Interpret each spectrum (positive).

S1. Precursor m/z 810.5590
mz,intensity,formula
57.0708,5,C4H9+
71.0864,36,C5H11+
85.1020,13,C6H13+
87.0448,20,C4H7O2+
89.0605,100,C4H9O2+
121.0652,13,C8H9O+
131.0704,6,C6H11O3+
133.0864,65,C6H13O3+
147.0804,4,C10H11O+
149.0963,4,
177.1129,16,C8H17O4+
247.2062,17,C17H27O+
273.2222,4,C19H29O+
291.2330,23,C19H31O2+
What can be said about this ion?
Ion C41H80NO14+, likely [M+NH4]+ of C41H76O14; structure open. Class: Phenol ethers. RT 16.0 min.
Ranked candidates for C41H76O14 [M+NH4]+: CCCCCCCCCc1ccc(OCCOCCOCCOCCOCCOCCOCCOCCOCCOCCOCCOCCOCCO)cc1, p=0.46; CCCCCCC(C)(C)c1ccc(OCCOCCOCCOCCOCCOCCOCCOCCOCCOCCOCCOCCOCCO)cc1, p=0.07; CCC(C)CCC(CC)c1ccc(OCCOCCOCCOCCOCCOCCOCCOCCOCCOCCOCCOCCOCCO)cc1, p=0.05; CCCCCC(C)(CC)c1ccc(OCCOCCOCCOCCOCCOCCOCCOCCOCCOCCOCCOCCOCCO)cc1, p=0.04; something else, p=0.38

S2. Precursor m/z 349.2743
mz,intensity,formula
55.0551,4,C4H7+
69.0707,8,C5H9+
83.0862,11,C6H11+
85.1019,4,C6H13+
93.0706,4,C7H9+
95.0862,9,C7H11+
97.0656,3,C6H9O+
97.1019,5,C7H13+
107.0862,10,C8H11+
121.1018,5,C9H13+
125.0238,4,C6H5O3+
153.0913,4,C9H13O2+
223.1335,12,C13H19O3+
349.2744,100,precursor
Annotation?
The ion is C22H37O3+. RT 16.7 min.

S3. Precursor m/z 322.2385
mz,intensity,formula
55.0551,7,C4H7+
178.1235,7,C11H16NO+
180.1391,5,C11H18NO+
192.1388,8,C12H18NO+
206.1544,2,C13H20NO+
220.1341,4,C13H18NO2+
226.1442,5,C12H20NO3+ (loss of C7H12)
234.2225,4,C16H28N+ (loss of C3H4O3)
238.1445,57,C13H20NO3+ (loss of C6H12)
252.1601,10,C14H22NO3+ (loss of C5H10)
262.2173,28,C17H28NO+ (loss of C2H4O2)
290.2123,16,C18H28NO2+ (loss of CH4O)
308.2225,10,C18H30NO3+ (loss of CH2)
322.2386,100,precursor
What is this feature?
The ion is C19H32NO3+. RT 15.6 min.

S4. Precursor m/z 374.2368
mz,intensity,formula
67.0551,51,C5H7+
69.0707,77,C5H9+
81.0706,93,C6H9+
83.0864,69,C6H11+
95.0863,100,C7H11+
97.1019,62,C7H13+
109.1018,74,C8H13+
133.1016,75,C10H13+
161.1329,38,C12H17+
217.1956,74,C16H25+
235.2060,69,C16H27O+
311.2040,71,
357.2098,72,C19H33O4S+ (loss of NH3)
374.2369,41,precursor
What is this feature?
The ion is C19H36NO4S+. RT 15.4 min.

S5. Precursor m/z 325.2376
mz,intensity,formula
55.0552,5,C4H7+
57.0708,33,C4H9+
69.0707,7,C5H9+
83.0863,5,C6H11+
109.1018,7,C8H13+
115.0870,13,
127.1122,22,C8H15O+
169.1228,41,C10H17O2+
183.1498,4,
195.1384,64,C12H19O2+
237.2215,4,C16H29O+ (loss of C3H4O3)
247.2060,5,C17H27O+ (loss of C2H6O3)
265.2169,94,C17H29O2+ (loss of C2H4O2)
325.2379,100,precursor
Annotation?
Ion C19H33O4+, likely [M+H]+ of C19H32O4; structure open. RT 16.3 min.

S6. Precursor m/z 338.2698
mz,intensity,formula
69.0344,22,C4H5O+
69.0708,6,C5H9+
139.1121,7,C9H15O+
154.1591,3,
194.1547,28,C12H20NO+
250.2534,42,C17H32N+ (loss of C3H4O3)
278.2486,81,C18H32NO+ (loss of C2H4O2)
306.2433,18,C19H32NO2+ (loss of CH4O)
338.2697,100,precursor
What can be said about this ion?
Ion C20H36NO3+, likely [M+H]+ of C20H35NO3; structure open. RT 15.2 min.

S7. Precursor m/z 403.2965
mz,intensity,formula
182.1545,2,C11H20NO+
260.1660,1,
275.2122,1,
276.2200,2,
289.1921,1,
357.2911,12,C23H37N2O+ (loss of CH2O2)
375.3015,38,C23H39N2O2+ (loss of CO)
403.2966,100,precursor
Best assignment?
The ion is C24H39N2O3+. RT 15.8 min.

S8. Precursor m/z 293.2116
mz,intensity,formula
55.0551,3,
57.0708,4,C4H9+
67.0552,3,
93.0706,5,C7H9+
95.0862,3,
98.9760,3,
109.1017,3,
116.9864,4,
167.1070,4,C10H15O2+
169.1233,2,
223.1335,83,C13H19O3+ (loss of C5H10)
278.9687,3,
293.2109,100,precursor
What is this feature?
The ion is C18H29O3+. RT 20.8 min.

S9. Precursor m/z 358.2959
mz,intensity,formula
69.0707,7,C5H9+
128.1439,100,C8H18N+
135.1173,8,C10H15+
153.1281,8,C10H17O+
170.1546,17,C10H20NO+
188.1651,39,C10H22NO2+
280.2638,9,C18H34NO+ (loss of C2H6O3)
298.2746,9,C18H36NO2+ (loss of C2H4O2)
320.2569,15,
322.2753,14,C20H36NO2+ (loss of 2 H2O)
340.2854,20,C20H38NO3+ (loss of H2O)
358.2958,12,precursor
Annotation?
The ion is C20H40NO4+. Class: Fatty Acyls. RT 15.7 min.

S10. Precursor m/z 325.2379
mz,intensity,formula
57.0708,21,C4H9+
70.0660,4,
83.0865,6,C6H11+
127.1121,8,C8H15O+
169.1230,22,C10H17O2+
195.1387,59,C12H19O2+
262.9788,5,
265.2171,85,C17H29O2+ (loss of C2H4O2)
320.7391,6,
325.2382,100,precursor
Which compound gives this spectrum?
Ion C19H33O4+, likely [M+H]+ of C19H32O4; structure open. RT 15.9 min.

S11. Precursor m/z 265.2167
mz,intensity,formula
55.0552,14,C4H7+
57.0707,19,C4H9+
81.0706,5,C6H9+
83.0864,11,C6H11+
93.0706,4,C7H9+
107.0864,4,C8H11+
109.1018,3,C8H13+
127.1124,12,C8H15O+
159.0816,3,
169.1229,31,C10H17O2+ (loss of C7H12)
195.1385,74,C12H19O2+ (loss of C5H10)
209.1533,3,
247.2065,5,C17H27O+ (loss of H2O)
265.2169,100,precursor
Identity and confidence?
The ion is C17H29O2+. RT 16.0 min.

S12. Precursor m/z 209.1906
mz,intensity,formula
55.0551,24,C4H7+
67.0551,20,C5H7+
69.0708,71,C5H9+
81.0707,33,C6H9+
83.0863,35,C6H11+
95.0863,55,C7H11+
97.1019,25,C7H13+
107.0861,26,C8H11+
109.1018,40,C8H13+
121.1017,47,C9H13+ (loss of C5H12O)
123.1172,16,C9H15+ (loss of C5H10O)
135.1173,52,C10H15+ (loss of C4H10O)
191.1799,98,C14H23+ (loss of H2O)
209.1906,100,precursor
Annotation?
The ion is C14H25O+. Class: Fatty Acyls. RT 15.6 min.

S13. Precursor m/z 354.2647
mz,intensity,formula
57.0709,7,C4H9+
59.0500,4,
81.0707,7,C6H9+
85.1019,3,
88.0402,5,C3H6NO2+
95.0862,3,
103.0760,29,C5H11O2+
113.0968,10,C7H13O+
169.1230,17,C10H17O2+
267.2325,100,C17H31O2+ (loss of C3H5NO2)
336.2542,12,C20H34NO3+ (loss of H2O)
354.2650,10,precursor
What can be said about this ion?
Ion C20H36NO4+, likely [M+H]+ of C20H35NO4; structure open. RT 15.4 min.

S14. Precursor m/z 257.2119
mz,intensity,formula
55.0551,7,C4H7+
67.0552,27,C5H7+
69.0709,12,C5H9+
81.0706,59,C6H9+
83.0863,45,C6H11+
95.0863,96,C7H11+
97.1020,52,C7H13+
109.1018,100,C8H13+
111.1175,9,C8H15+
123.1174,46,C9H15+
133.1019,8,C10H13+
179.1801,74,C13H23+ (loss of C2H6O3)
197.1906,60,C13H25O+ (loss of C2H4O2)
239.1187,11,
Which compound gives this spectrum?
Ion C15H29O3+, likely [M+H]+ of C15H28O3; structure open. RT 15.5 min.
Ranked candidates for C15H28O3 [M+H]+: methyl 12-oxotetradecanoate, CCC(=O)CCCCCCCCCCC(=O)OC, p=0.14; something else, p=0.86

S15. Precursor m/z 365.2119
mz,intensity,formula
81.0707,7,C6H9+
93.0706,7,C7H9+
109.1020,6,C8H13+
133.0289,20,C8H5O2+
135.0446,26,C8H7O2+
147.0809,6,C10H11O+
151.0394,15,C8H7O3+
159.1174,13,C12H15+
175.1121,6,C12H15O+
189.0917,16,C12H13O2+
201.0918,10,C13H13O2+
213.1641,12,C16H21+
347.2011,13,C24H27O2+ (loss of H2O)
365.2123,100,precursor
Best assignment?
The ion is C24H29O3+. RT 15.1 min.

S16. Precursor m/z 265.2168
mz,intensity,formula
55.0551,18,C4H7+
57.0708,29,C4H9+
83.0863,6,C6H11+
103.8772,5,
107.1024,6,
109.1020,5,C8H13+
127.1122,18,C8H15O+
136.8557,5,
169.1229,32,C10H17O2+ (loss of C7H12)
177.0785,5,
195.1387,71,C12H19O2+ (loss of C5H10)
212.8693,6,
247.2065,9,C17H27O+ (loss of H2O)
265.2168,100,precursor
Best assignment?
The ion is C17H29O2+. RT 16.4 min.

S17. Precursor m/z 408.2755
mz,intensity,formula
57.0708,17,C4H9+
89.8901,5,
218.1546,20,C14H20NO+
264.1606,7,C15H22NO3+
274.1806,20,C17H24NO2+
282.1701,31,C15H24NO4+
296.1980,5,
316.2647,8,C21H34NO+ (loss of C2H4O4)
344.2590,100,C22H34NO2+ (loss of CH2O2 + H2O)
362.2690,6,
372.2544,6,C23H34NO3+ (loss of 2 H2O)
390.2653,85,C23H36NO4+ (loss of H2O)
400.1573,5,
408.2755,75,precursor
Best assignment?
Ion C23H38NO5+, likely [M+H]+ of C23H37NO5; structure open. RT 15.4 min.

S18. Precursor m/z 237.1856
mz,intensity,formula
55.0551,20,C4H7+
69.0707,14,C5H9+
71.0863,19,C5H11+
83.0864,12,C6H11+
99.0811,13,C6H11O+
109.1015,13,C8H13+
121.1018,16,C9H13+
141.0915,51,C8H13O2+ (loss of C7H12)
167.1069,71,C10H15O2+ (loss of C5H10)
205.8521,12,
219.2110,15,
223.0649,16,
229.8985,11,
237.1858,100,precursor
Annotation?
The ion is C15H25O2+. RT 15.6 min.

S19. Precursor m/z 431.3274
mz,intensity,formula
210.1856,3,C13H24NO+
260.1650,3,C16H22NO2+
276.2205,2,
385.3221,11,C25H41N2O+ (loss of CH2O2)
403.3331,35,C25H43N2O2+ (loss of CO)
413.3187,1,
431.3280,100,precursor
Best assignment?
Ion formula probably C26H43N2O3+. RT 16.5 min.

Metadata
Sample origin: Pseudomonas plecoglossicida
Instrument: Q Exactive
Preparation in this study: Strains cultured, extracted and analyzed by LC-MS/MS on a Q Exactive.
Run details: strain: YNA158
Dataset: Tiny Earth JGI strains Batch 1
